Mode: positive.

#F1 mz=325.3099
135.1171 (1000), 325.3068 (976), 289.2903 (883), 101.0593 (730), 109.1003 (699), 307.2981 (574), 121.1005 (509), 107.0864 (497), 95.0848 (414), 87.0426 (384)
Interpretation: Ion C21H41O2+, likely [M+H]+ of C21H40O2; structure open. Confidence 0.92. Elutes at 7.1 min.
Peaks: 95.0848 = C7H11+; 101.0593 = C5H9O2+; 109.1003 = C8H13+; 121.1005 = C9H13+; 135.1171 = C10H15+; 307.2981 = C21H39O+; 325.3068 = precursor

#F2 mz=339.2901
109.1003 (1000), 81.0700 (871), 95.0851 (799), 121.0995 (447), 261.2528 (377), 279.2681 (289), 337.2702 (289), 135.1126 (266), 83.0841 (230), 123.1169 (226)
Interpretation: The ion is C21H39O3+. Likely class: Fatty Acyls. Confidence 1.00. Elutes at 7.2 min.
Peaks: 81.0700 = C6H9+; 95.0851 = C7H11+; 109.1003 = C8H13+; 123.1169 = C9H15+; 279.2681 = C19H35O+

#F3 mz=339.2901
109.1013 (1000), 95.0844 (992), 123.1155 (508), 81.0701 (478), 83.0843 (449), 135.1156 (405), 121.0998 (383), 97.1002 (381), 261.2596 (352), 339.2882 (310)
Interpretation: The ion is C21H39O3+. Confidence 1.00. Elutes at 7.2 min.
Peaks: 81.0701 = C6H9+; 83.0843 = C6H11+; 95.0844 = C7H11+; 97.1002 = C7H13+; 109.1013 = C8H13+; 121.0998 = C9H13+; 123.1155 = C9H15+; 135.1156 = C10H15+; 339.2882 = precursor

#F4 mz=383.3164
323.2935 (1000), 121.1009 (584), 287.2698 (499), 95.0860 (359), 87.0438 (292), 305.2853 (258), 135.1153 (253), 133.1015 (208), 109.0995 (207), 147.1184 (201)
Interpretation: Ion C23H43O4+, likely [M+H]+ of C23H42O4; structure open. Confidence 0.91. Elutes at 7.2 min.
Peaks: 87.0438 = C4H7O2+; 95.0860 = C7H11+; 121.1009 = C9H13+; 133.1015 = C10H13+; 135.1153 = C10H15+; 323.2935 = C21H39O2+
Possible structures for C23H42O4 [M+H]+ (probability): 13% [(E,2S)-2-hydroxy-4-oxohenicos-12-enyl] acetate, CCCCCCCCC=CCCCCCCCC(=O)CC(O)COC(C)=O; 87% something else

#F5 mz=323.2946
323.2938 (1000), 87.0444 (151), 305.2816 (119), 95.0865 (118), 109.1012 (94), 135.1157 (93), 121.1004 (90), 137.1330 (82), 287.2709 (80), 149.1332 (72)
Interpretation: The ion is C21H39O2+. Confidence 0.94. Elutes at 7.2 min.
Peaks: 87.0444 = C4H7O2+; 109.1012 = C8H13+; 121.1004 = C9H13+; 135.1157 = C10H15+; 287.2709 = C21H35+; 305.2816 = C21H37O+; 323.2938 = precursor

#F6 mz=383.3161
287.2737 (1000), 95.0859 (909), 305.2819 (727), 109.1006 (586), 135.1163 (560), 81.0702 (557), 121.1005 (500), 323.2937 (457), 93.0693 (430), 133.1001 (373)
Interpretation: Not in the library, but it fragments like Avocadene 2-acetate (C=CCCCCCCCCCCCC(O)CC(CO)OC(C)=O) offset by +54.0470 = +C4H6. Ion C23H43O4+, neutral C23H42O4. The formula is firmer than the structure. Elutes at 7.3 min.
Peaks: 81.0702 = C6H9+; 93.0693 = C7H9+; 95.0859 = C7H11+; 109.1006 = C8H13+; 121.1005 = C9H13+; 133.1001 = C10H13+; 135.1163 = C10H15+; 287.2737 = C21H35+; 305.2819 = C21H37O+; 323.2937 = C21H39O2+

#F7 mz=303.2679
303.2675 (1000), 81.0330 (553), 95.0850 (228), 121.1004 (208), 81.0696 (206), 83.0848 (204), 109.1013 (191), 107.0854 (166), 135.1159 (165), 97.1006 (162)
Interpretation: The ion is C21H35O+. Confidence 1.00. Elutes at 7.4 min.
Peaks: 81.0330 = C5H5O+; 81.0696 = C6H9+; 83.0848 = C6H11+; 95.0850 = C7H11+; 97.1006 = C7H13+; 107.0854 = C8H11+; 109.1013 = C8H13+; 121.1004 = C9H13+; 135.1159 = C10H15+; 303.2675 = precursor

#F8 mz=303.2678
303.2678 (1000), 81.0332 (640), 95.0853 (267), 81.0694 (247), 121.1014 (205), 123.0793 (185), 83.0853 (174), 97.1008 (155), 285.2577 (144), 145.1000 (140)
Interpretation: The ion is C21H35O+. Confidence 1.00. Elutes at 7.4 min.
Peaks: 81.0332 = C5H5O+; 81.0694 = C6H9+; 83.0853 = C6H11+; 95.0853 = C7H11+; 97.1008 = C7H13+; 121.1014 = C9H13+; 123.0793 = C8H11O+; 145.1000 = C11H13+; 285.2577 = C21H33+; 303.2678 = precursor

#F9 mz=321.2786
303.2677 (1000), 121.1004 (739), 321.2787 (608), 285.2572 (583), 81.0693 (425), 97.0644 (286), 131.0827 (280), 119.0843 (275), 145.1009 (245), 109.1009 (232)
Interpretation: The ion is C21H37O2+. Confidence 0.99. Elutes at 7.4 min.
Peaks: 81.0693 = C6H9+; 97.0644 = C6H9O+; 109.1009 = C8H13+; 119.0843 = C9H11+; 121.1004 = C9H13+; 145.1009 = C11H13+; 285.2572 = C21H33+; 303.2677 = C21H35O+; 321.2787 = precursor

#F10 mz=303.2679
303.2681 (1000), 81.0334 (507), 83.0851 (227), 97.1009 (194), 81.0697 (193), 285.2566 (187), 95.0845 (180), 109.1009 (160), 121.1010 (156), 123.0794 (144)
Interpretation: The ion is C21H35O+. Confidence 1.00. Elutes at 7.4 min.
Peaks: 81.0334 = C5H5O+; 81.0697 = C6H9+; 83.0851 = C6H11+; 95.0845 = C7H11+; 97.1009 = C7H13+; 109.1009 = C8H13+; 121.1010 = C9H13+; 123.0794 = C8H11O+; 285.2566 = C21H33+; 303.2681 = precursor

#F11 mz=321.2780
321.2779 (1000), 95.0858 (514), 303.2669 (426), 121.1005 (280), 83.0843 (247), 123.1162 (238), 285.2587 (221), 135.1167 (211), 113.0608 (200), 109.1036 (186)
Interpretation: The ion is C21H37O2+. Confidence 1.00. Elutes at 7.4 min.
Peaks: 83.0843 = C6H11+; 95.0858 = C7H11+; 121.1005 = C9H13+; 123.1162 = C9H15+; 135.1167 = C10H15+; 303.2669 = C21H35O+; 321.2779 = precursor

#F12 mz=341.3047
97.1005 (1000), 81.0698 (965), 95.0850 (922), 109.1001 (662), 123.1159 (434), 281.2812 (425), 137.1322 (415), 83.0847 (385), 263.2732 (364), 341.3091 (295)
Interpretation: The ion is C21H41O3+. Confidence 0.99. Elutes at 7.4 min.
Peaks: 81.0698 = C6H9+; 83.0847 = C6H11+; 95.0850 = C7H11+; 97.1005 = C7H13+; 109.1001 = C8H13+; 123.1159 = C9H15+; 137.1322 = C10H17+; 263.2732 = C19H35+; 281.2812 = C19H37O+

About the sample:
Organism or sample type: Homo sapiens
Mass spectrometer: maXis
Study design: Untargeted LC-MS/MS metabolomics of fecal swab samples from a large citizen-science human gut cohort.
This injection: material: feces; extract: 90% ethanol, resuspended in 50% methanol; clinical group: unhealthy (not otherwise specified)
Data set: AmericanGut3K dataset
Accession: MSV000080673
